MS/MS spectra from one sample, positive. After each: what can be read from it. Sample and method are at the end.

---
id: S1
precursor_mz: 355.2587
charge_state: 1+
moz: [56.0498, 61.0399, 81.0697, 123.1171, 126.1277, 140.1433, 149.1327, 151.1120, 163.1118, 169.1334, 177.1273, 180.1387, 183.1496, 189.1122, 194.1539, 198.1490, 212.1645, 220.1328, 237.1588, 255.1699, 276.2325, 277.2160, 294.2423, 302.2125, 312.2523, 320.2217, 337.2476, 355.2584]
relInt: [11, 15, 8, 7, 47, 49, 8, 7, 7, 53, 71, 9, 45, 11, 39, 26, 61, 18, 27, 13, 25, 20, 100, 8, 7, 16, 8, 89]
label: ["C3H6N+", null, "C6H9+", "C9H15+", "C8H16N+", "C9H18N+", "C11H17+", "C10H15O+", "C11H15O+", "C9H17N2O+", "C12H17O+", "C11H18NO+", "C10H19N2O+", "C9H17O4+", "C12H20NO+", "C11H20NO2+", "C12H22NO2+", null, "C13H21N2O2+", "C13H23N2O3+", "C18H30NO+ (CH5NO3 lost)", "C18H29O2+ (CH6N2O2 lost)", "C18H32NO2+ (CH3NO2 lost)", "C19H28NO2+ (2 H2O + NH3 lost)", "C18H34NO3+ (HNCO lost)", "C19H30NO3+ (H2O + NH3 lost)", "C19H33N2O3+ (H2O lost)", "precursor"]
Assignment: Formula C19H34N2O4 ([M+H]+), rings plus double bonds: 4. No structure assigned. It comes off at 12.4 min.

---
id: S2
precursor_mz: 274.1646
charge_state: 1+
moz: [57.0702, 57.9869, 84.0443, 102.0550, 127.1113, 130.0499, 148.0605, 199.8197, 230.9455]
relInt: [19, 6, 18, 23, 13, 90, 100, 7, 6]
label: ["C4H9+ (*CCCC)", null, "C4H6NO+", "C4H8NO2+", "C8H15O+ (*C(=O)CCCCCCC)", "C5H8NO3+", "C5H10NO4+ (*NC(CCC(=O)O)C(=O)O)", null, null]
Assignment: Level 2: Glu-C8:0 | C13H23NO5 | [M+H]+ | CCCCCCCC(=O)NC(CCC(=O)O)C(=O)O. It comes off at 12.6 min.

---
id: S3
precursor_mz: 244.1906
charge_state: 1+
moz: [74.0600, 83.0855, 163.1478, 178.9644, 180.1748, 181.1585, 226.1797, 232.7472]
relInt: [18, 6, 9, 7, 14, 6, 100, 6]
label: ["C3H8NO+", "C6H11+", "C12H19+ (CH7NO3 lost)", null, "C12H22N+ (CH2O2 + H2O lost)", "C12H21O+ (CH5NO2 lost)", "C13H24NO2+ (H2O lost)", null]
Assignment: C13H26NO3+; most likely C13H25NO3 as [M+H]+. No structure assigned. (p = 0.95). It comes off at 13.0 min.

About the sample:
Species: Homo sapiens
Material: breast milk
Method: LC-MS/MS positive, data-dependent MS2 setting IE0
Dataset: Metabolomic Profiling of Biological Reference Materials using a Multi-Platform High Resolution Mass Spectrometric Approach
Tags: Metabolomics, Biofluid
